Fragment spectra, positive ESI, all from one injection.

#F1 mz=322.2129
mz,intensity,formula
322.2128,100,C17H28N3O3+ precursor
177.0550,79,C10H9O3+
162.0553,35,C9H8NO2+
145.0288,27,C9H5O2+
281.0788,18,
178.0582,16,
234.1133,12,C13H16NO3+ (C4H12N2 lost)
305.1849,8,C17H25N2O3+ (NH3 lost)
282.0855,7,
149.0579,5,
85.0290,4,C4H5O2+
146.1667,4,
248.1292,4,
117.0321,4,
127.0366,4,
155.1184,3,C8H15N2O+
235.1166,3,
112.1112,3,
ID: C17H28N3O3+; most likely C17H27N3O3 as [M+H]+. No structure assigned. It comes off at 1.3 min.
Candidates for C17H27N3O3 [M+H]+, with the chance of each: COc1cc(C=CC(=O)NCCCCNCCCN)ccc1O: 0.30 | COc1cc(C=CC(=O)NCCCNCCCCN)ccc1O (in silico): 0.06 | none of these: 0.64

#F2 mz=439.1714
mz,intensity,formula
439.1718,100,C20H27N2O9+ precursor
160.0754,64,C10H10NO+
148.0764,19,C9H10NO+
191.1192,10,
202.0871,8,C12H12NO2+
192.0658,5,C10H10NO3+
127.0384,5,C6H7O3+
211.0748,5,C14H11O2+
161.0745,5,
395.1906,4,
190.0828,4,
437.1640,4,
172.0722,4,
109.0290,4,C6H5O2+
205.0970,3,C11H13N2O2+
193.0501,3,C10H9O4+
396.1343,3,
364.1400,3,C18H22NO7+ (C2H5NO2 lost)
ID: C20H27N2O9+; most likely C20H26N2O9 as [M+H]+. No structure assigned. It comes off at 1.3 min.
Candidates for C20H26N2O9 [M+H]+, with the chance of each: CNCCc1c[nH]c2ccc(OC3OC(COC(=O)CC(=O)O)C(O)C(O)C3O)cc12 (in silico): 0.18 | none of these: 0.82

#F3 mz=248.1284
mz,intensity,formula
248.1280,100,C14H18NO3+ precursor
177.0550,93,C10H9O3+ (C4H9N lost)
145.0283,31,C9H5O2+
178.0568,9,
149.0583,7,
117.0339,6,C8H5O+
212.0698,4,
146.0320,4,
134.0362,3,
230.0820,2,
188.0736,2,
ID: The ion is C14H18NO3+. Class: Cinnamic acids and derivatives. It comes off at 1.5 min.

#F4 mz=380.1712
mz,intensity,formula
380.1719,100,C19H26NO7+ precursor
218.1181,37,C13H16NO2+
174.0911,9,C11H12NO+
200.1066,8,C13H14NO+
219.1218,7,
336.1447,6,C17H22NO6+ (C2H4O lost)
220.0961,4,C12H14NO3+
85.0299,4,
105.0336,3,C7H5O+
202.0852,3,
313.1425,3,
201.1115,3,
127.0416,2,
159.0673,2,
216.1018,2,C13H14NO2+
167.1073,2,C10H15O2+
337.1474,2,
145.0475,2,
ID: C19H26NO7+; most likely C19H25NO7 as [M+H]+. No structure assigned. It comes off at 1.6 min.

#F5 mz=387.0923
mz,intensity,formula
177.0550,100,C10H9O3+
145.0288,27,C9H5O2+
207.0645,17,C11H11O4+
178.0589,10,
175.0392,5,C10H7O3+
117.0335,4,C8H5O+
149.0592,4,C9H9O2+
146.0313,4,
208.0686,2,
ID: C16H19O11+; most likely C16H18O11 as [M+H]+. No structure assigned. It comes off at 1.7 min.
Candidates for C16H18O11 [M+H]+, with the chance of each: O-Feruloylgalactaric acid, COc1cc(C=CC(=O)OC(C(=O)O)C(O)C(O)C(O)C(=O)O)ccc1O: 0.30 | none of these: 0.70

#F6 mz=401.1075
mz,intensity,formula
177.0551,100,C10H9O3+
145.0282,19,C9H5O2+
178.0579,11,
401.1091,8,C17H21O11+ precursor
149.0608,4,
117.0329,4,
146.0326,3,
207.0677,2,
ID: C17H21O11+; most likely C17H20O11 as [M+H]+. No structure assigned. It comes off at 1.8 min.

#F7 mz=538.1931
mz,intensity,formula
207.0653,100,C11H11O4+
538.1932,36,C25H32NO12+ precursor
175.0397,35,C10H7O3+
281.0789,20,
147.0436,17,C9H7O2+
152.0705,15,C8H10NO2+
208.0703,14,
355.1167,14,C20H19O6+
177.0546,13,C10H9O3+
201.0550,10,C12H9O3+
356.1235,9,
351.1087,9,C17H19O8+
369.1194,8,C17H21O9+
536.2112,8,
325.1051,8,
170.0837,7,
119.0497,6,C8H7O+
518.2056,6,
ID: C25H32NO12+; most likely C25H31NO12 as [M+H]+. No structure assigned. It comes off at 1.9 min.
Candidates for C25H31NO12 [M+H]+, with the chance of each: COc1cc(C=CC(=O)OCC2OC(OCc3cnc(C)c(O)c3CO)C(O)C(O)C2O)cc(OC)c1O (in silico): 0.18 | none of these: 0.82

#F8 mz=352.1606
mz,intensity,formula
207.0661,100,C11H11O4+
145.0492,99,C6H9O4+
231.0516,97,
105.0186,82,C3H5O4+
249.0615,78,
127.0399,72,C6H7O3+
85.0286,54,C4H5O2+
109.0279,30,C6H5O2+
201.0540,26,
147.0440,25,C9H7O2+
111.0819,24,
159.0287,21,C6H7O5+
153.0903,19,C9H13O2+
352.1554,18,
175.0412,18,
195.1039,18,
87.0071,18,C3H3O3+
97.0285,17,C5H5O2+
ID: C14H26NO9+; most likely C14H22O9 as [M+NH4]+. No structure assigned. It comes off at 2.0 min.
Candidates for C14H22O9 [M+NH4]+, with the chance of each: CC(C)=CCOC1OC(COC(=O)CC(=O)O)C(O)C(O)C1O (in silico): 0.08 | C=CC(C)(C)OC1OC(COC(=O)CC(=O)O)C(O)C(O)C1O (in silico): 0.03 | none of these: 0.89

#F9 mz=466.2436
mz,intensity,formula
466.2431,100,C24H36NO8+ precursor
121.0648,73,C8H9O+
149.0962,66,C10H13O+
138.0920,53,C8H12NO+
448.2351,28,
121.1005,22,C9H13+
311.1507,16,
329.1618,16,C19H23NO4+•
167.1071,15,C10H15O2+
181.0478,15,
293.1377,14,C16H21O5+
383.0993,13,
177.0556,9,C10H9O3+
304.0834,9,
122.0624,9,
79.0547,8,C6H7+
85.0287,7,C4H5O2+
449.2408,6,
ID: C24H36NO8+; most likely C24H35NO8 as [M+H]+. No structure assigned. It comes off at 2.2 min.

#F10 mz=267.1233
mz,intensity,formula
249.1126,100,C14H17O4+ (H2O lost)
187.0750,12,C12H11O2+ (C2H8O3 lost)
250.1169,11,
159.0813,11,C11H11O+
129.0685,6,
219.1028,6,
144.0566,6,
204.0791,6,
161.0959,5,C11H13O+
128.0631,4,
231.1033,4,
157.0671,4,
160.0832,4,
145.0650,4,
131.0868,3,
203.0697,3,
189.0909,3,
170.0719,3,
ID: C14H19O5+; most likely C14H18O5 as [M+H]+. No structure assigned. It comes off at 2.2 min.

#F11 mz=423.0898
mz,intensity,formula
423.0901,100,C17H20NaO11+ precursor
379.1012,15,C16H20NaO9+ (CO2 lost)
242.1192,7,
260.1284,3,
188.0717,3,
380.1049,3,
271.0424,3,C9H12NaO8+
337.0919,3,C16H17O8+ (CH3NaO3 lost)
175.0364,2,C8H8NaO3+
227.0550,2,C10H11O6+
176.0714,1,
243.1241,1,
347.0740,1,C15H16NaO8+ (C2H4O3 lost)
145.0512,1,
261.1263,1,
185.0432,1,
ID: C17H20NaO11+; most likely C17H20O11 as [M+Na]+. No structure assigned. It comes off at 2.4 min.

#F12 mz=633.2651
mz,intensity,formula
633.2661,100,C31H41N2O12+ precursor
207.0658,78,C11H11O4+
177.0543,75,C10H9O3+
175.0388,23,C10H7O3+
145.0291,22,C9H5O2+
265.1548,20,C14H21N2O3+
219.1012,10,C13H15O3+
178.0574,8,
208.0706,8,
117.0347,6,
147.0439,6,C9H7O2+
248.1251,6,
189.0910,5,C12H13O2+
266.1574,5,
221.1252,5,
167.0712,4,C9H11O3+
311.1477,4,C16H23O6+
119.0856,4,C9H11+
ID: C31H41N2O12+; most likely C31H40N2O12 as [M+H]+. No structure assigned. It comes off at 2.4 min.

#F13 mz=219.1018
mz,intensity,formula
219.1018,100,C13H15O3+ precursor
174.0671,29,C11H10O2+•
189.0911,28,C12H13O2+ (CH2O lost)
201.0913,15,C13H13O2+ (H2O lost)
131.0848,11,C10H11+ (C3H4O3 lost)
129.0698,11,C10H9+ (C3H6O3 lost)
158.0729,10,C11H10O+•
159.0793,10,
141.0700,10,C11H9+ (C2H6O3 lost)
157.0635,9,
128.0625,7,C10H8+•
190.0937,6,
175.0719,5,
186.0686,5,
160.0517,4,C10H8O2+•
191.1060,4,C12H15O2+ (CO lost)
202.0974,4,
143.0498,3,C10H7O+ (C3H8O2 lost)
ID: The ion is C13H15O3+. It comes off at 2.6 min.

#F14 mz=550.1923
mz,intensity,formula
207.0652,100,C11H11O4+
205.0490,81,C11H9O4+
175.0390,43,C10H7O3+
343.0812,36,C18H15O7+
147.0439,20,C9H7O2+
313.0707,15,C17H13O6+
177.0531,14,
352.1073,12,
208.0711,12,
119.0498,11,C8H7O+
334.0946,11,
206.0576,11,C11H10O4+•
355.1150,8,
179.0694,8,C10H11O3+
167.0680,7,
314.0774,7,
191.0721,6,
344.0882,6,
ID: The ion is C26H32NO12+. It comes off at 2.7 min.

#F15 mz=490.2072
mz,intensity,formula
328.1548,100,C19H22NO4+
177.0552,57,C10H9O3+
490.2081,38,C25H32NO9+ precursor
329.1592,19,
145.0283,16,C9H5O2+
207.0657,16,C11H11O4+
259.0965,9,C15H15O4+
121.0645,9,C8H9O+
178.0576,6,
175.0382,5,C10H7O3+
330.1611,4,
409.1093,4,
369.1169,3,
337.1075,3,
117.0338,3,
227.1654,3,
260.1000,3,
355.1166,3,
ID: C25H32NO9+; most likely C25H31NO9 as [M+H]+. No structure assigned. It comes off at 2.7 min.

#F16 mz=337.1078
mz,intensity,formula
337.1077,100,C20H17O5+ precursor
305.0803,40,C19H13O4+ (CH4O lost)
234.0672,26,C16H10O2+•
290.0564,22,C18H10O4+•
277.0879,21,
177.0548,13,C10H9O3+
137.0608,12,
294.0869,10,
145.0277,9,C9H5O2+
322.0825,9,C19H14O5+•
166.0853,9,
273.0583,8,
206.0732,7,C15H10O+•
262.0612,7,
147.0480,7,
287.0720,7,
319.1006,6,
249.0960,6,
ID: The ion is C20H17O5+. It comes off at 2.9 min.

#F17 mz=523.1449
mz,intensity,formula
207.0656,100,C11H11O4+
175.0390,27,C10H7O3+
369.1178,12,C17H21O9+
208.0689,10,
147.0438,9,C9H7O2+
119.0490,6,C8H7O+
351.1076,5,C17H19O8+
359.1142,4,
176.0426,2,
ID: C24H27O13+; most likely C24H26O13 as [M+H]+. No structure assigned. It comes off at 3.1 min.

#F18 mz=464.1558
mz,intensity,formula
302.1023,100,C16H16NO5+
464.1574,89,C22H26NO10+ precursor
287.0770,28,C12H15O8+
303.1044,27,
241.0757,23,
269.0682,13,C15H11NO4+•
284.1640,10,C18H22NO2+
147.0444,10,C9H7O2+
301.0708,7,C16H13O6+
214.1248,5,
302.1748,5,C18H24NO3+
127.0382,4,C6H7O3+
299.0863,4,
288.0836,4,
85.0268,4,
304.1069,3,
272.0536,3,
303.1391,3,
ID: C22H26NO10+; most likely C22H25NO10 as [M+H]+. No structure assigned. It comes off at 3.1 min.

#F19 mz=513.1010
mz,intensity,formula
513.1012,100,C23H22NaO12+ precursor
177.0545,55,C10H9O3+
337.0566,50,C15H13O9+
259.0952,34,
207.0660,25,C11H11O4+
199.0356,23,C10H8NaO3+
281.0757,21,
325.1058,17,C17H18NaO5+
282.0844,14,
145.0291,12,C9H5O2+
511.1775,11,
319.0454,10,C15H11O8+
300.0944,10,
338.0590,10,
348.1010,9,
337.1135,8,
425.1463,8,
201.0561,8,
ID: The ion is C23H22NaO12+. It comes off at 3.3 min.

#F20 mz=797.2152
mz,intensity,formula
347.0765,100,C17H15O8+
127.0398,26,C6H7O3+
332.0535,25,C16H12O8+•
348.0799,21,
145.0500,15,C6H9O4+
103.0384,9,C4H7O3+
271.0812,8,C12H15O7+
99.0443,7,C5H7O2+
177.0564,6,
97.0288,5,C5H5O2+
109.0275,4,C6H5O2+
333.0572,4,
207.0683,4,
303.0491,4,
147.0420,4,
307.1066,4,
163.0605,3,
289.0916,3,
ID: The ion is C35H41O21+. It comes off at 3.3 min.

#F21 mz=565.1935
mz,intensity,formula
207.0658,100,C11H11O4+
175.0393,25,C10H7O3+
369.1182,13,C17H21O9+
208.0694,11,
147.0452,9,
257.0807,9,C15H13O4+
351.1075,7,C17H19O8+
119.0489,5,C8H7O+
176.0429,4,
370.1198,3,
129.0542,2,
179.0719,2,
258.0832,2,
ID: C27H33O13+; most likely C27H32O13 as [M+H]+. No structure assigned. It comes off at 3.4 min.

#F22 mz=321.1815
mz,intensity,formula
166.0870,100,C9H12NO2+
128.1065,63,C7H14NO+
120.0807,62,C8H10N+
86.0972,54,C5H12N+
156.1004,53,
281.0806,33,
129.1136,10,
121.0852,8,
149.0618,7,
157.1045,7,
167.0924,6,
118.0650,5,C8H8N+
260.0997,5,
282.0908,5,
95.0853,4,C7H11+
259.0952,4,
299.0924,4,
229.0467,4,
ID: C17H25N2O4+; most likely C17H24N2O4 as [M+H]+. No structure assigned. Class: Carboxylic acids and derivatives. It comes off at 3.4 min.
Candidates for C17H24N2O4 [M+H]+, with the chance of each: CC(=O)NC(CC(C)C)C(=O)NC(Cc1ccccc1)C(=O)O: 0.20 | CCC(C)C(NC(C)=O)C(=O)NC(Cc1ccccc1)C(=O)O (in silico): 0.16 | none of these: 0.64

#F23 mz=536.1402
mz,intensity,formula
288.0871,100,C15H14NO5+
536.1406,62,C24H26NO13+ precursor
273.0639,36,C14H11NO5+•
289.0908,23,
259.0976,11,
281.0802,7,C17H13O4+
274.0658,6,
149.0232,5,C8H5O3+
492.1504,5,C23H26NO11+ (CO2 lost)
207.0661,5,C11H11O4+
271.1323,4,
290.0931,3,
245.0692,3,
177.0584,2,
216.0657,2,
230.0444,2,
ID: C24H26NO13+; most likely C24H25NO13 as [M+H]+. No structure assigned. It comes off at 3.5 min.

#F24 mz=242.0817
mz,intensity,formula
242.0815,100,C14H12NO3+ precursor
227.0577,11,C13H9NO3+•
200.0701,7,C12H10NO2+ (C2H2O lost)
189.0551,4,C11H9O3+ (C3H3N lost)
168.0800,3,C12H10N+ (C2H2O3 lost)
228.0599,2,
131.0489,2,C9H7O+
174.0883,1,
201.0544,1,C12H9O3+ (C2H3N lost)
105.0383,1,
224.0713,1,C14H10NO2+ (H2O lost)
175.0323,1,
177.0555,1,C10H9O3+ (C4H3N lost)
117.0727,1,
214.0850,1,
187.0358,1,
202.0596,1,
153.0612,1,
ID: The ion is C14H12NO3+. It comes off at 4.2 min.

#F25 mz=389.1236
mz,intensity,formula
389.1242,100,C20H21O8+ precursor
359.0771,54,C18H15O8+ (C2H6 lost)
374.0996,13,C19H18O8+•
341.0668,10,C18H13O7+ (C2H8O lost)
360.0803,10,
197.0089,9,C8H5O6+
169.0139,5,C7H5O5+
316.0565,4,
342.0713,4,
331.0782,3,
163.0791,3,
343.0444,3,
356.0877,3,
313.0722,3,
375.1024,3,
373.0931,2,C19H17O8+ (CH4 lost)
344.0512,2,
165.0575,2,
ID: 5-Demethylnobiletin, COc1ccc(-c2cc(=O)c3c(O)c(OC)c(OC)c(OC)c3o2)cc1OC or a close isomer (C20H20O8, [M+H]+). It comes off at 4.4 min.
Candidates for C20H20O8 [M+H]+, with the chance of each: 5-Demethylnobiletin, COc1ccc(-c2cc(=O)c3c(O)c(OC)c(OC)c(OC)c3o2)cc1OC: 0.25 | UNII-8YB4C23QVN, COc1ccc(-c2cc(=O)c3c(OC)c(OC)c(O)c(OC)c3o2)cc1OC: 0.07 | none of these: 0.68

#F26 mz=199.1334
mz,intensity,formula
181.1217,100,C11H17O2+ (H2O lost)
111.0446,42,C6H7O2+ (C5H12O lost)
155.0713,26,
127.0745,18,C7H11O2+ (C4H8O lost)
125.0597,18,C7H9O2+ (C4H10O lost)
95.0493,17,C6H7O+
123.0453,14,
163.1118,12,C11H15O+ (2 H2O lost)
169.0863,10,C9H13O3+ (C2H6 lost)
107.0839,10,
135.1186,9,
145.1012,9,C11H13+ (3 H2O lost)
109.0663,7,
141.0898,7,
113.0596,6,C6H9O2+ (C5H10O lost)
136.1216,4,
141.0561,4,
109.1008,4,C8H13+ (C3H6O3 lost)
ID: C11H19O3+; most likely C11H18O3 as [M+H]+. No structure assigned. It comes off at 4.5 min.

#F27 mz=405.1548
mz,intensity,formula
241.0712,100,C11H13O6+
405.1549,73,C21H25O8+ precursor
403.1393,62,
211.0233,27,C9H7O6+
226.0481,18,C10H10O6+•
373.0925,15,
242.0737,13,
183.0288,11,C8H7O5+
387.1082,5,
369.0960,4,
191.0703,3,
388.1166,3,
227.0512,3,
374.0933,3,
193.0127,2,
355.0825,2,
330.0731,2,
327.0872,2,
ID: C21H25O8+; most likely C21H24O8 as [M+H]+. No structure assigned. It comes off at 5.1 min.
Candidates for C21H24O8 [M+H]+, with the chance of each: Citromitin, COc1ccc(C2CC(=O)c3c(OC)c(OC)c(OC)c(OC)c3O2)cc1OC: 0.41 | COc1c(C)cc(C2CC(=O)c3c(OC)c(OC)c(OC)c(OC)c3O2)cc1O: 0.05 | COc1ccc(C=CC(=O)c2c(O)c(OC)c(OC)c(OC)c2OC)cc1OC: 0.05 | none of these: 0.49

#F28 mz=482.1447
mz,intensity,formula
272.0552,100,C14H10NO5+
482.1454,86,C25H24NO9+ precursor
244.0617,46,
273.0612,18,
464.1346,9,C25H22NO8+ (H2O lost)
245.0612,9,
198.1873,8,
201.0405,7,
275.0768,3,
425.1220,3,
236.1579,3,
257.0721,3,
173.0448,2,
274.0676,2,
465.1396,2,
259.0955,2,
217.0732,2,
229.0729,2,
ID: C25H24NO9+; most likely C25H23NO9 as [M+H]+. No structure assigned. It comes off at 5.2 min.

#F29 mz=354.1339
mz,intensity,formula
354.1339,100,C20H20NO5+ precursor
324.0858,17,C18H14NO5+ (C2H6 lost)
284.0550,16,C15H10NO5+ (C5H10 lost)
339.1098,10,C19H17NO5+•
298.0701,6,C16H12NO5+ (C4H8 lost)
338.1010,5,
242.0442,4,C13H8NO4+
325.0897,4,
322.1074,3,C19H16NO4+ (CH4O lost)
296.0552,3,C16H10NO5+ (C4H10 lost)
309.0619,3,
285.0609,3,
306.0775,2,
296.0920,2,C17H14NO4+ (C3H6O lost)
307.0814,1,
283.0470,1,
310.0685,1,
323.1092,1,
ID: The ion is C20H20NO5+. It comes off at 6.5 min.

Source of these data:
Organism: Citrus sinensis
Instrument: maXis 4G
Preparation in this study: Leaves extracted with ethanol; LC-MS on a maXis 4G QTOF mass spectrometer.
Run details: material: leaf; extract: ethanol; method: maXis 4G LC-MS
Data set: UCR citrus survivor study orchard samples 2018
